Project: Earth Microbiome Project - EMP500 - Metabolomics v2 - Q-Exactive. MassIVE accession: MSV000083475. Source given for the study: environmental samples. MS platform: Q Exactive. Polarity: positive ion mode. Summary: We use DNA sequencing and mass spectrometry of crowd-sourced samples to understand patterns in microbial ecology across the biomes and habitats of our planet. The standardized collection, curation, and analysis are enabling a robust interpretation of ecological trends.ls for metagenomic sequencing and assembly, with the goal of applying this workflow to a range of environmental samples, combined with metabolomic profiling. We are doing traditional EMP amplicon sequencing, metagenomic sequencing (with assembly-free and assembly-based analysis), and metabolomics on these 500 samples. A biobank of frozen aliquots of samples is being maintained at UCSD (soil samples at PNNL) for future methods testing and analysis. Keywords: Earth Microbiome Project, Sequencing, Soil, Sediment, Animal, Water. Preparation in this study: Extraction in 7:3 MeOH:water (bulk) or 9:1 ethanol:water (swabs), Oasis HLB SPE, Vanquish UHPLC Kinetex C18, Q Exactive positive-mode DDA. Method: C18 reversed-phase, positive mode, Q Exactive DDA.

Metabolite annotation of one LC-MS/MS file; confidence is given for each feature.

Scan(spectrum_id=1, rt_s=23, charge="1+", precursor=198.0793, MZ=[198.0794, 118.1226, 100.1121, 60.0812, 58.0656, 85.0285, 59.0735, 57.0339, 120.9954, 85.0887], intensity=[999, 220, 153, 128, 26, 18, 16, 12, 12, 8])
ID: Best ion formula, uncertain: C6H16NO4S+. Estimated probability 0.83.
Fragment ions: 57.0339 = C3H5O+ (loss of C3H11NO3S); 58.0656 = C3H8N+ (loss of C3H8O4S); 60.0812 = C3H10N+ (loss of C3H6O4S); 85.0285 = C4H5O2+ (loss of C2H11NO2S); 100.1121 = C6H14N+ (loss of H2O4S); 118.1226 = C6H16NO+ (loss of SO3); 120.9954 = C3H5O3S+ (loss of C3H11NO); 198.0794 = C6H16NO4S+ precursor

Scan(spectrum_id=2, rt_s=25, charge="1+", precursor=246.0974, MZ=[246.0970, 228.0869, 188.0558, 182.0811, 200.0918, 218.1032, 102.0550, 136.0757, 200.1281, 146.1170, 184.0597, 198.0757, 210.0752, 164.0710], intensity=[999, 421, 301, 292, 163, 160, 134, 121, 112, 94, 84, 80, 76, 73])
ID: The ion is C10H16NO6+. Estimated probability 0.99.
Fragment ions: 102.0550 = C4H8NO2+ (loss of C6H8O4); 136.0757 = C8H10NO+ (loss of C2H6O5); 146.1170 = C7H16NO2+ (loss of C3O4); 164.0710 = C9H10NO2+ (loss of CH6O4); 182.0811 = C9H12NO3+ (loss of CH2O2 + H2O); 184.0597 = C8H10NO4+ (loss of C2H6O2); 188.0558 = C7H10NO5+ (loss of C3H6O); 198.0757 = C9H12NO4+ (loss of CH4O2); 200.0918 = C9H14NO4+ (loss of CH2O2); 210.0752 = C10H12NO4+ (loss of 2 H2O); 218.1032 = C9H16NO5+ (loss of CO); 228.0869 = C10H14NO5+ (loss of H2O); 246.0970 = C10H16NO6+ precursor

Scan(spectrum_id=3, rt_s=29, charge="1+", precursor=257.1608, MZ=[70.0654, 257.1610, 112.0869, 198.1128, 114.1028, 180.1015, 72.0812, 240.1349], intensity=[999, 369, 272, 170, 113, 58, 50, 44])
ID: The ion is C11H21N4O3+. Estimated probability 0.96.
Fragment ions: 70.0654 = C4H8N+ (loss of C7H13N3O3); 72.0812 = C4H10N+ (loss of C7H11N3O3); 112.0869 = C5H10N3+ (loss of C6H11NO3); 114.1028 = C5H12N3+ (loss of C6H9NO3); 180.1015 = C10H14NO2+ (loss of CH7N3O); 198.1128 = C10H16NO3+ (loss of CH5N3); 240.1349 = C11H18N3O3+ (loss of NH3); 257.1610 = C11H21N4O3+ precursor

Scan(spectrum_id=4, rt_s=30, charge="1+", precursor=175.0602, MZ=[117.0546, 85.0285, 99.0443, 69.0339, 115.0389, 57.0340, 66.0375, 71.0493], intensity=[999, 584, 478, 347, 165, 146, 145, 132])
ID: The ion is C7H11O5+. Estimated probability 0.99.
Fragment ions: 57.0340 = C3H5O+ (loss of C4H6O4); 69.0339 = C4H5O+ (loss of C3H6O4); 71.0493 = C4H7O+ (loss of C3H4O4); 85.0285 = C4H5O2+ (loss of C3H6O3); 99.0443 = C5H7O2+ (loss of C2H4O3); 115.0389 = C5H7O3+ (loss of C2H4O2); 117.0546 = C5H9O3+ (loss of C2H2O2)

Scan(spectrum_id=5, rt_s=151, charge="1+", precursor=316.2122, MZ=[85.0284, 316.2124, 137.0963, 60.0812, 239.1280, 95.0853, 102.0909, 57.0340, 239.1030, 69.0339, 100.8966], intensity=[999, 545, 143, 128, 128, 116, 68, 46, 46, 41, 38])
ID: [M+H]+ of CAR 9:1;O, C16H29NO5 (rule-based lipid annotation). Only the carbons, unsaturation and extra oxygens of the chain are known.
Fragment ions: 57.0340 = C3H5O+; 60.0812 = C3H10N+; 69.0339 = C4H5O+; 85.0284 = C4H5O2+; 95.0853 = C7H11+; 102.0909 = C5H12NO+; 137.0963 = C9H13O+ (loss of C7H17NO4); 239.1280 = C13H19O4+ (loss of C3H11NO); 316.2124 = C16H30NO5+ precursor

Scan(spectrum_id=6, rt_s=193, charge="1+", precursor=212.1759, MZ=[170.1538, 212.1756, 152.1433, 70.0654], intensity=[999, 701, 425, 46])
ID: Likely formula C11H21N3O ([M+H]+, ion C11H22N3O+). Estimated probability 0.82.
Fragment ions: 70.0654 = C4H8N+ (loss of C7H14N2O); 152.1433 = C10H18N+ (loss of CH4N2O); 170.1538 = C10H20NO+ (loss of CH2N2); 212.1756 = C11H22N3O+ precursor

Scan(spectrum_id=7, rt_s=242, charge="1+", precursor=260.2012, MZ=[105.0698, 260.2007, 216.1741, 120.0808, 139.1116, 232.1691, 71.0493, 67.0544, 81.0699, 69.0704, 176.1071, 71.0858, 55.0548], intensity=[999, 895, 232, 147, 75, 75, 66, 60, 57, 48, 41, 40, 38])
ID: The ion is C17H26NO+. Estimated probability 1.00.
Fragment ions: 67.0544 = C5H7+ (loss of C12H19NO); 69.0704 = C5H9+ (loss of C12H17NO); 71.0493 = C4H7O+ (loss of C13H19N); 71.0858 = C5H11+ (loss of C12H15NO); 81.0699 = C6H9+ (loss of C11H17NO); 105.0698 = C8H9+ (loss of C9H17NO); 120.0808 = C8H10N+ (loss of C9H16O); 139.1116 = C9H15O+ (loss of C8H11N); 176.1071 = C11H14NO+ (loss of C6H12); 216.1741 = C15H22N+ (loss of C2H4O); 232.1691 = C15H22NO+ (loss of C2H4); 260.2007 = C17H26NO+ precursor

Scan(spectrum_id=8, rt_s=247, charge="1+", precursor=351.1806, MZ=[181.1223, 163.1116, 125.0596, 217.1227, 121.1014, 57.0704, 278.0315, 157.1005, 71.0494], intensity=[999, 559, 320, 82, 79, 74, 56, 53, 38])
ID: Best ion formula, uncertain: C19H27O6+. Estimated probability 0.82.
Possible structures for C19H26O6 [M+H]+ (probability): 0.24 CC(=CC=C(O)C(=O)O)C(=O)CCC1C(=O)CCC2(C)C(O)CCC12; 0.76 something else
Fragment ions: 57.0704 = C4H9+; 121.1014 = C9H13+; 125.0596 = C7H9O2+; 157.1005 = C12H13+ (loss of C7H14O6); 163.1116 = C11H15O+ (loss of C8H12O5); 181.1223 = C11H17O2+ (loss of C8H10O4); 217.1227 = C14H17O2+ (loss of C5H10O4)

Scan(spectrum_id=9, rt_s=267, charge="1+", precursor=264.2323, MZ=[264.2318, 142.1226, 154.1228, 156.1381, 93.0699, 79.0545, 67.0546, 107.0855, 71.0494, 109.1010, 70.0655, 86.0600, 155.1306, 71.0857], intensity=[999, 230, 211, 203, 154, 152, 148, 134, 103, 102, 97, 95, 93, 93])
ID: Best ion formula, uncertain: C17H30NO+. Estimated probability 0.84.
Fragment ions: 67.0546 = C5H7+ (loss of C12H23NO); 70.0655 = C4H8N+ (loss of C13H22O); 71.0494 = C4H7O+ (loss of C13H23N); 71.0857 = C5H11+ (loss of C12H19NO); 79.0545 = C6H7+ (loss of C11H23NO); 86.0600 = C4H8NO+ (loss of C13H22); 93.0699 = C7H9+ (loss of C10H21NO); 107.0855 = C8H11+ (loss of C9H19NO); 109.1010 = C8H13+ (loss of C9H17NO); 142.1226 = C8H16NO+ (loss of C9H14); 154.1228 = C9H16NO+ (loss of C8H14); 156.1381 = C9H18NO+ (loss of C8H12); 264.2318 = C17H30NO+ precursor

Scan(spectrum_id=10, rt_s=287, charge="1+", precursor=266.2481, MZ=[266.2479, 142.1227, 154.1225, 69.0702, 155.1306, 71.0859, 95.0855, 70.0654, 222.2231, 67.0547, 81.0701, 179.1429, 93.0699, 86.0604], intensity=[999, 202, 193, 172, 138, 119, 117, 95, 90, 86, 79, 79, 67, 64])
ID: The ion is C17H32NO+. Estimated probability 0.92.
Fragment ions: 67.0547 = C5H7+ (loss of C12H25NO); 69.0702 = C5H9+ (loss of C12H23NO); 70.0654 = C4H8N+ (loss of C13H24O); 71.0859 = C5H11+ (loss of C12H21NO); 81.0701 = C6H9+ (loss of C11H23NO); 86.0604 = C4H8NO+ (loss of C13H24); 93.0699 = C7H9+ (loss of C10H23NO); 95.0855 = C7H11+ (loss of C10H21NO); 142.1227 = C8H16NO+ (loss of C9H16); 154.1225 = C9H16NO+ (loss of C8H16); 179.1429 = C12H19O+ (loss of C5H13N); 266.2479 = C17H32NO+ precursor

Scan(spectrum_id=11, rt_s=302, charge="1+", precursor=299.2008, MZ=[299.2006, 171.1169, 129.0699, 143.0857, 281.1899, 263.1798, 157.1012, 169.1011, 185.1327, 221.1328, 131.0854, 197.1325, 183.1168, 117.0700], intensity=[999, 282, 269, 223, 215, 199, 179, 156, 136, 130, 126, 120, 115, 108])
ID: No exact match. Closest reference: FA 20:5;O ([M+H-H2O]+ 301.2162), shifted by -2.0157 (-H2). Ion formula C20H27O2+. The scaffold is a hypothesis.
Fragment ions: 117.0700 = C9H9+ (loss of C11H18O2); 129.0699 = C10H9+ (loss of C10H18O2); 131.0854 = C10H11+ (loss of C10H16O2); 143.0857 = C11H11+ (loss of C9H16O2); 157.1012 = C12H13+ (loss of C8H14O2); 169.1011 = C13H13+ (loss of C7H14O2); 171.1169 = C13H15+ (loss of C7H12O2); 183.1168 = C14H15+ (loss of C6H12O2); 185.1327 = C14H17+ (loss of C6H10O2); 197.1325 = C15H17+ (loss of C5H10O2); 263.1798 = C20H23+ (loss of 2 H2O); 281.1899 = C20H25O+ (loss of H2O); 299.2006 = C20H27O2+ precursor

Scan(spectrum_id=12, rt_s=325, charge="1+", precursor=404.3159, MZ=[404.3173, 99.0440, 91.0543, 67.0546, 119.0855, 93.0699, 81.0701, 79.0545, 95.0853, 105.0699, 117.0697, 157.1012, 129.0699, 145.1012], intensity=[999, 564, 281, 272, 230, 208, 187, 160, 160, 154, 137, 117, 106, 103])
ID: The ion is C25H42NO3+. Estimated probability 0.99.
Fragment ions: 67.0546 = C5H7+; 79.0545 = C6H7+; 81.0701 = C6H9+; 91.0543 = C7H7+; 93.0699 = C7H9+; 95.0853 = C7H11+; 99.0440 = C5H7O2+; 105.0699 = C8H9+; 117.0697 = C9H9+; 119.0855 = C9H11+; 129.0699 = C10H9+; 145.1012 = C11H13+; 157.1012 = C12H13+; 404.3173 = C25H42NO3+ precursor

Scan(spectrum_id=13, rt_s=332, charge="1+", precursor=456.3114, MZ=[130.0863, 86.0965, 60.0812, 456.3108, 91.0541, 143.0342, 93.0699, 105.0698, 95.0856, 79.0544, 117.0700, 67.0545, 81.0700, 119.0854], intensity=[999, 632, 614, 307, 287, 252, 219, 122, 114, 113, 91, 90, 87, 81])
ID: The ion is C28H42NO4+. Estimated probability 0.91.
Fragment ions: 60.0812 = C3H10N+; 67.0545 = C5H7+; 79.0544 = C6H7+; 81.0700 = C6H9+; 86.0965 = C5H12N+; 91.0541 = C7H7+; 93.0699 = C7H9+; 95.0856 = C7H11+; 105.0698 = C8H9+; 117.0700 = C9H9+; 119.0854 = C9H11+; 130.0863 = C6H12NO2+; 143.0342 = C6H7O4+; 456.3108 = C28H42NO4+ precursor

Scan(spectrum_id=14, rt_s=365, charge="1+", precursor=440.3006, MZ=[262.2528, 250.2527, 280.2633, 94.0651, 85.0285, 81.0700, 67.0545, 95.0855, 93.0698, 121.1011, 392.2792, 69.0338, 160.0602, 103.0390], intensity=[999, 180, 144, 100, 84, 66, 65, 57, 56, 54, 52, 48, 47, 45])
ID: Best ion formula, uncertain: C24H42NO6+. Estimated probability 0.54.
Fragment ions: 67.0545 = C5H7+; 69.0338 = C4H5O+; 81.0700 = C6H9+; 85.0285 = C4H5O2+; 93.0698 = C7H9+; 94.0651 = C6H8N+; 95.0855 = C7H11+; 103.0390 = C4H7O3+; 121.1011 = C9H13+; 160.0602 = C6H10NO4+; 250.2527 = C17H32N+ (loss of C7H10O6); 262.2528 = C18H32N+ (loss of C6H10O6); 280.2633 = C18H34NO+ (loss of C6H8O5); 392.2792 = C23H38NO4+ (loss of CH4O2)

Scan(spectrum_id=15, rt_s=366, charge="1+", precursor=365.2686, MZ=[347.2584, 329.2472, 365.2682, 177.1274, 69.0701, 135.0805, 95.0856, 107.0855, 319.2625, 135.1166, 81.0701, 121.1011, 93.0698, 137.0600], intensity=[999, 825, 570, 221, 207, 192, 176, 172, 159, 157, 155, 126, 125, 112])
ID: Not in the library, but it fragments like Isomuronic acid (CC(=O)CCCCCCCCCCCCCC1OC(=O)C(C)=C1C(=O)O) offset by -1.9793 = +CH2 -O. Ion C22H37O4+, neutral C22H36O4. The scaffold is a hypothesis.
Fragment ions: 69.0701 = C5H9+; 81.0701 = C6H9+; 93.0698 = C7H9+; 95.0856 = C7H11+; 107.0855 = C8H11+; 121.1011 = C9H13+; 135.0805 = C9H11O+; 135.1166 = C10H15+; 137.0600 = C8H9O2+; 319.2625 = C21H35O2+ (loss of CH2O2); 329.2472 = C22H33O2+ (loss of 2 H2O); 347.2584 = C22H35O3+ (loss of H2O); 365.2682 = C22H37O4+ precursor

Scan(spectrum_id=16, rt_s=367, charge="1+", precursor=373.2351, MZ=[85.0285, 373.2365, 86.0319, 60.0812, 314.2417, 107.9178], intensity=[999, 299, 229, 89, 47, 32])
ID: The ion is C21H34NaO4+. Another ion of the same compound would help confirm this. Estimated probability 0.94.
Fragment ions: 85.0285 = C4H5O2+; 373.2365 = C21H34NaO4+ precursor

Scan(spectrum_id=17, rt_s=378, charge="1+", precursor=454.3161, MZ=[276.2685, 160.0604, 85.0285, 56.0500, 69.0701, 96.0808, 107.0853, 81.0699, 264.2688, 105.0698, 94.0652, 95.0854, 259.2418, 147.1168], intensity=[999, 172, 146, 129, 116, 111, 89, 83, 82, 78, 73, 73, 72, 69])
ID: Best ion formula, uncertain: C25H44NO6+. Estimated probability 0.55.
Fragment ions: 56.0500 = C3H6N+; 69.0701 = C5H9+; 81.0699 = C6H9+; 85.0285 = C4H5O2+; 94.0652 = C6H8N+; 95.0854 = C7H11+; 96.0808 = C6H10N+; 105.0698 = C8H9+; 107.0853 = C8H11+; 147.1168 = C11H15+; 160.0604 = C6H10NO4+; 259.2418 = C19H31+ (loss of C6H13NO6); 264.2688 = C18H34N+ (loss of C7H10O6); 276.2685 = C19H34N+ (loss of C6H10O6)

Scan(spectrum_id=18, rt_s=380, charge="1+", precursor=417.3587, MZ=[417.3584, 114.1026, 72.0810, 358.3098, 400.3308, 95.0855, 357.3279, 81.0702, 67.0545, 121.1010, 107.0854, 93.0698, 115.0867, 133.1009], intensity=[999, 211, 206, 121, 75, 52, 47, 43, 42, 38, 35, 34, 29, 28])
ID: Likely formula C25H44N4O ([M+H]+, ion C25H45N4O+). Estimated probability 0.91.
Fragment ions: 67.0545 = C5H7+; 72.0810 = C4H10N+; 81.0702 = C6H9+; 93.0698 = C7H9+; 95.0855 = C7H11+; 107.0854 = C8H11+; 114.1026 = C5H12N3+; 115.0867 = C5H11N2O+; 121.1010 = C9H13+; 133.1009 = C10H13+; 358.3098 = C24H40NO+ (loss of CH5N3); 400.3308 = C25H42N3O+ (loss of NH3); 417.3584 = C25H45N4O+ precursor

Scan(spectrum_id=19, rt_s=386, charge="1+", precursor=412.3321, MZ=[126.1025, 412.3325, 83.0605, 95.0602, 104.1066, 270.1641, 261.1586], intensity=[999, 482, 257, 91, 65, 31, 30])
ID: Formula C26H41N3O ([M+H]+), rings plus double bonds: 8. No structure assigned.
Fragment ions: 83.0605 = C4H7N2+; 95.0602 = C5H7N2+; 104.1066 = C5H14NO+; 126.1025 = C6H12N3+; 412.3325 = C26H42N3O+ precursor

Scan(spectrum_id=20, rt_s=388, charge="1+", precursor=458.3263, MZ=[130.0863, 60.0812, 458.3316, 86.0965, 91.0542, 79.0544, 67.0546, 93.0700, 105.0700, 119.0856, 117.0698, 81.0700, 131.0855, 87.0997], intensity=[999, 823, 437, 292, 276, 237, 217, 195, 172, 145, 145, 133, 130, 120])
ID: The ion is C28H44NO4+. Estimated probability 1.00.
Fragment ions: 60.0812 = C3H10N+; 67.0546 = C5H7+; 79.0544 = C6H7+; 81.0700 = C6H9+; 86.0965 = C5H12N+; 91.0542 = C7H7+; 93.0700 = C7H9+; 105.0700 = C8H9+; 117.0698 = C9H9+; 119.0856 = C9H11+; 130.0863 = C6H12NO2+; 131.0855 = C10H11+; 458.3316 = C28H44NO4+ precursor
